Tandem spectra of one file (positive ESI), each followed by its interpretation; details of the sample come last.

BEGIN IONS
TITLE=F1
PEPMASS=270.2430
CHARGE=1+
113.096 100 C7H13O+ loss of C9H19NO
85.101 95 C6H13+ loss of C10H19NO2
270.245 92 C16H32NO2+ precursor
217.195 92 C16H25+ loss of 2 H2O + NH3
95.086 83 C7H11+ loss of C9H21NO2
83.086 74 C6H11+ loss of C10H21NO2
109.101 69 C8H13+ loss of C8H19NO2
235.205 64 C16H27O+ loss of H2O + NH3
253.100 61
127.112 59 C8H15O+ loss of C8H17NO
81.070 58 C6H9+ loss of C10H23NO2
97.101 57 C7H13+ loss of C9H19NO2
123.117 53 C9H15+ loss of C7H17NO2
161.133 38
107.085 38 C8H11+ loss of C8H21NO2
119.086 35 C9H11+ loss of C7H21NO2
151.112 34
128.116 34
175.148 33 C13H19+ loss of C3H13NO2
111.117 33 C8H15+ loss of C8H17NO2
135.117 32 C10H15+ loss of C6H17NO2
147.117 31 C11H15+ loss of C5H17NO2
121.101 30 C9H13+ loss of C7H19NO2
225.222 29 C15H29O+ loss of CH3NO
133.101 27 C10H13+ loss of C6H19NO2
137.133 27 C10H17+ loss of C6H15NO2
235.170 24
151.148 24 C11H19+ loss of C5H13NO2
253.216 19 C16H29O2+ loss of NH3
179.142 19
91.055 19 C7H7+ loss of C9H25NO2
165.128 18
85.065 17 C5H9O+ loss of C11H23NO
137.096 17 C9H13O+ loss of C7H19NO
235.134 16
93.070 16 C7H9+ loss of C9H23NO2
END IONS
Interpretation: Ion formula C16H32NO2+; adduct and structure open. Eluted at 10.0 min.

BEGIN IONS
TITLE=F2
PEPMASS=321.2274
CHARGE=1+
89.060 100 C4H9O2+
145.122 39 C8H17O2+ loss of C8H16O4
289.228 37
184.889 25
87.044 18 C4H7O2+
103.039 17 C4H7O3+
103.075 10 C5H11O2+
131.107 9 C7H15O2+ loss of C9H18O4
83.086 8 C6H11+
101.096 8 C6H13O+
203.128 8 C10H19O4+ loss of C6H14O2
121.101 7 C9H13+
261.233 7
109.101 6 C8H13+
107.086 6 C8H11+
81.070 5 C6H9+
95.086 5 C7H11+
303.199 4
159.118 4 C12H15+ loss of C4H18O6
141.091 4 C8H13O2+ loss of C8H20O4
252.876 4
135.117 4
285.186 4
93.070 4
149.096 4
303.230 4
117.091 3
175.148 3
133.102 3
135.081 3
142.095 3
109.065 3
125.096 3
131.071 3
123.080 3
95.049 3
END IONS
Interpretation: C16H33O6+; most likely C16H32O6 as [M+H]+. No structure assigned. Eluted at 9.9 min.

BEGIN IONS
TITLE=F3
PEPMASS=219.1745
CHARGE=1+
175.148 100 C13H19+ loss of C2H4O
178.109 40
219.175 35 C15H23O+ precursor
159.117 34 C12H15+ loss of C3H8O
133.101 28 C10H13+ loss of C5H10O
201.164 25 C15H21+ loss of H2O
105.070 22 C8H9+ loss of C7H14O
119.086 21 C9H11+ loss of C6H12O
137.082 15
161.082 13
202.109 13
145.101 13 C11H13+ loss of C4H10O
91.054 11 C7H7+ loss of C8H16O
163.112 11 C11H15O+ loss of C4H8
93.070 11 C7H9+ loss of C8H14O
95.085 11 C7H11+ loss of C8H12O
161.132 10 C12H17+ loss of C3H6O
136.087 8
135.117 8 C10H15+ loss of C5H8O
177.164 7 C13H21+ loss of C2H2O
85.065 6 C5H9O+ loss of C10H14
107.086 6 C8H11+ loss of C7H12O
147.117 6 C11H15+ loss of C4H8O
121.101 6 C9H13+ loss of C6H10O
131.085 5 C10H11+ loss of C5H12O
81.070 5 C6H9+ loss of C9H14O
109.101 5 C8H13+ loss of C7H10O
110.072 5
173.133 4 C13H17+ loss of C2H6O
112.087 4
151.098 4
135.066 4
177.128 3
95.061 3
179.092 3
149.096 3
END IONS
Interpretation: Ion formula C15H23O+; adduct and structure open. Eluted at 11.2 min.

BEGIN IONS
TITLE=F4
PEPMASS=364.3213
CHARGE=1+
82.065 100 C5H8N+
100.076 43 C5H10NO+
83.049 20 C5H7O+
151.096 12
89.060 7
149.023 5
364.323 3 C23H42NO2+ precursor
150.026 3
155.930 2
339.761 2
293.937 2
177.925 2
216.249 2
END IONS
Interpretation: Ion formula C23H42NO2+; adduct and structure open. Eluted at 11.6 min.

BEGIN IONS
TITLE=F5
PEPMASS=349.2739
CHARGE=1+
249.185 100 C16H25O2+ loss of C6H12O
231.175 19 C16H23O+ loss of C6H14O2
83.086 16 C6H11+
119.086 11 C9H11+
189.164 10 C14H21+ loss of C8H16O3
173.132 9 C13H17+ loss of C9H20O3
121.101 9 C9H13+
349.276 8 C22H37O3+ precursor
93.070 8 C7H9+
109.101 8 C8H13+
89.060 8
187.149 7 C14H19+ loss of C8H18O3
193.123 7 C12H17O2+ loss of C10H20O
95.086 7 C7H11+
161.132 7 C12H17+ loss of C10H20O3
221.153 7 C14H21O2+ loss of C8H16O
111.117 7 C8H15+
203.144 6 C14H19O+ loss of C8H18O2
159.116 6 C12H15+ loss of C10H22O3
107.086 6 C8H11+
85.065 5 C5H9O+
END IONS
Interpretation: Ion formula C22H37O3+; adduct and structure open. Eluted at 10.9 min.

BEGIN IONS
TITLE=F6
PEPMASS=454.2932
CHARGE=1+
313.274 100 C19H37O3+ loss of C2H8NO4P
95.086 10 C7H11+
109.102 9 C8H13+
153.091 9 C9H13O2+
121.101 9 C9H13+
282.281 8
125.096 8 C8H13O+
386.185 7
167.107 7 C10H15O2+
154.122 7 C9H16NO+
139.075 7 C8H11O2+
85.101 7 C6H13+
123.081 7 C8H11O+
123.117 6 C9H15+
99.044 6 C5H7O2+
81.070 6 C6H9+
137.097 6 C9H13O+
454.292 6 C21H45NO7P+ precursor
135.117 6 C10H15+
97.101 6 C7H13+
87.045 6 C4H7O2+
93.070 6 C7H9+
131.086 6 C10H11+
167.069 6
163.076 6 C10H11O2+
163.112 5 C11H15O+
155.012 5
119.086 5 C9H11+
105.070 5 C8H9+
85.064 5 C5H9O+
159.117 5 C12H15+
339.973 5
107.085 5 C8H11+
83.086 4 C6H11+
82.957 4
END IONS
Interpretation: LPE 16:0, C21H44NO7P, [M+H]+; lysophosphatidylethanolamine by its class-specific fragments. The spectrum gives chain length, not branching or attachment site. Eluted at 10.3 min.

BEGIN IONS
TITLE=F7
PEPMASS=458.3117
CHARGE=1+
171.138 100 C10H19O2+
139.112 63 C9H15O+
271.154 47 C14H23O5+ loss of C10H21NO2
117.055 38 C5H9O3+
121.065 32 C8H9O+
111.117 28 C8H15+
97.065 24 C6H9O+
165.091 22 C10H13O2+
97.101 19 C7H13+
121.101 17 C9H13+
105.034 15 C7H5O+
183.138 15 C11H19O2+
93.070 12 C7H9+
409.259 11 C23H37O6+ loss of CH7NO
89.060 11
133.086 11
107.086 11 C8H11+
81.070 10 C6H9+
119.086 9 C9H11+
147.081 8 C10H11O+
123.080 8 C8H11O+
109.101 8 C8H13+
95.086 8 C7H11+
83.086 7 C6H11+
441.289 7
99.044 7 C5H7O2+
209.118 7 C12H17O3+
133.101 6 C10H13+
149.096 6 C10H13O+
277.217 5 C18H29O2+ loss of C6H15NO5
169.122 5 C10H17O2+
332.190 5
85.065 5 C5H9O+
133.065 5 C9H9O+
95.049 5 C6H7O+
123.117 5 C9H15+
END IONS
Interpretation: C24H44NO7+; most likely C24H40O7 as [M+NH4]+. No structure assigned. Eluted at 10.0 min.

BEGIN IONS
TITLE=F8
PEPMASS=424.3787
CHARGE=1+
160.133 100 C8H18NO2+
86.060 73 C4H8NO+
424.379 51 C26H50NO3+ precursor
306.279 29 C20H36NO+ loss of C6H14O2
88.076 23 C4H10NO+
308.294 14
104.071 8 C4H10NO2+
357.149 6
98.097 5 C6H12N+
101.096 4 C6H13O+
81.070 4
350.304 4
83.086 4
END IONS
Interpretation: C26H50NO3+; most likely C26H49NO3 as [M+H]+. No structure assigned. Eluted at 12.2 min.

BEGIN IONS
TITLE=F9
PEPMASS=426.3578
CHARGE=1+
95.049 100 C6H7O+
221.154 75 C14H21O2+
113.060 61 C6H9O2+
203.143 25 C14H19O+
97.065 25 C6H9O+
239.164 23 C14H23O3+ loss of C11H25NO
121.101 22 C9H13+
223.170 15 C14H23O2+
145.101 13 C11H13+
185.132 11 C14H17+
381.299 11 C23H41O4+ loss of C2H7N
109.101 11 C8H13+
161.096 8 C11H13O+
161.133 7 C12H17+
81.070 7 C6H9+
143.144 7 C9H19O+
163.112 6 C11H15O+
255.195 6
119.086 6 C9H11+
159.117 5 C12H15+
250.136 5
105.070 5 C8H9+
95.085 5 C7H11+
107.085 5 C8H11+
233.153 4 C15H21O2+ loss of C10H27NO2
83.086 4 C6H11+
173.117 4
83.049 4
368.161 4
85.065 4
396.873 3
125.133 3
291.195 3
147.080 3
137.079 3
91.878 3
END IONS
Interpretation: Ion formula C25H48NO4+; adduct and structure open. Eluted at 11.1 min.

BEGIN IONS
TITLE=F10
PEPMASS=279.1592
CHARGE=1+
107.086 100 C8H11+ loss of C8H12O4
111.117 43 C8H15+ loss of C8H8O4
81.070 43 C6H9+ loss of C10H14O4
141.127 40 C9H17O+ loss of C7H6O3
153.091 34 C9H13O2+ loss of C7H10O2
219.175 23
121.101 23 C9H13+ loss of C7H10O4
109.101 21 C8H13+ loss of C8H10O4
95.086 19 C7H11+ loss of C9H12O4
123.117 18 C9H15+ loss of C7H8O4
151.112 13 C10H15O+ loss of C6H8O3
261.221 12
93.070 12 C7H9+ loss of C9H14O4
123.081 11 C8H11O+ loss of C8H12O3
135.117 10 C10H15+ loss of C6H8O4
125.096 10 C8H13O+ loss of C8H10O3
83.086 10 C6H11+ loss of C10H12O4
97.101 8 C7H13+ loss of C9H10O4
149.024 8 C8H5O3+ loss of C8H18O
79.055 7 C6H7+
133.101 7 C10H13+ loss of C6H10O4
111.080 6 C7H11O+ loss of C9H12O3
105.070 6 C8H9+ loss of C8H14O4
119.086 6 C9H11+ loss of C7H12O4
95.049 6 C6H7O+ loss of C10H16O3
247.170 6
135.080 6 C9H11O+ loss of C7H12O3
183.138 6 C11H19O2+ loss of C5H4O2
233.227 6
109.065 6 C7H9O+ loss of C9H14O3
137.096 5 C9H13O+ loss of C7H10O3
203.128 5 C10H19O4+ loss of C6H4
145.101 5 C11H13+ loss of C5H10O4
161.133 5 C12H17+ loss of C4H6O4
85.065 5 C5H9O+ loss of C11H14O3
149.096 5 C10H13O+ loss of C6H10O3
END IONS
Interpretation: C16H23O4+; most likely C16H22O4 as [M+H]+. No structure assigned. Eluted at 10.3 min.

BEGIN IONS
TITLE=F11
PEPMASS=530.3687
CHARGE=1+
117.055 100 C5H9O3+
291.232 17 C19H31O2+
530.369 13 C28H52NO8+ precursor
247.206 11 C17H27O+
121.065 11 C8H9O+
165.091 9 C10H13O2+
161.081 8 C7H13O4+
85.101 8 C6H13+
87.044 5 C4H7O2+
147.081 4
89.060 4
133.086 4
149.096 3
135.080 3
387.201 3
209.118 3
131.071 3
335.260 2
241.144 2
107.086 2
163.112 1
93.070 1
91.054 1
513.346 1
179.107 1
291.199 1
179.092 1
191.107 1
END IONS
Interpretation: Ion formula C28H52NO8+; adduct and structure open. Eluted at 11.0 min.

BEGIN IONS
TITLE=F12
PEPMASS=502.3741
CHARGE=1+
89.060 100
121.065 79 C8H9O+
133.086 65
359.207 64 C18H31O7+ loss of C9H21N
165.091 55 C10H13O2+
291.232 28
199.133 28 C11H19O3+
485.348 24 C27H49O7+ loss of NH3
175.148 21 C13H19+
177.112 18
209.117 17 C12H17O3+
135.117 14 C10H15+
85.101 14 C6H13+
247.206 14 C17H27O+
149.096 13 C10H13O+
147.080 12 C10H11O+
93.070 12 C7H9+
193.159 10 C13H21O+
143.107 9 C8H15O2+
133.101 8 C10H13+
135.081 8 C9H11O+
163.112 8 C11H15O+
119.086 8 C9H11+
87.044 7 C4H7O2+
107.086 6 C8H11+
271.154 5 C14H23O5+
167.107 5 C10H15O2+
95.086 4 C7H11+
315.180 4 C16H27O6+ loss of C11H25NO
99.044 4 C5H7O2+
91.054 4
119.049 3
502.372 3 C27H52NO7+ precursor
211.169 3
335.258 3
109.101 3
END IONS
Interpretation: Ion formula C27H52NO7+; adduct and structure open. Likely class: Benzene and substituted derivatives. Eluted at 10.8 min.

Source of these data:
Source given for the study: environmental samples
Mass spectrometer: Q Exactive
Setting: coral reef
Material: reef water dissolved organic matter
Dataset: Moorea2021 Diel PearlJam Recharge
Tags: Coral reefs, DOM
MassIVE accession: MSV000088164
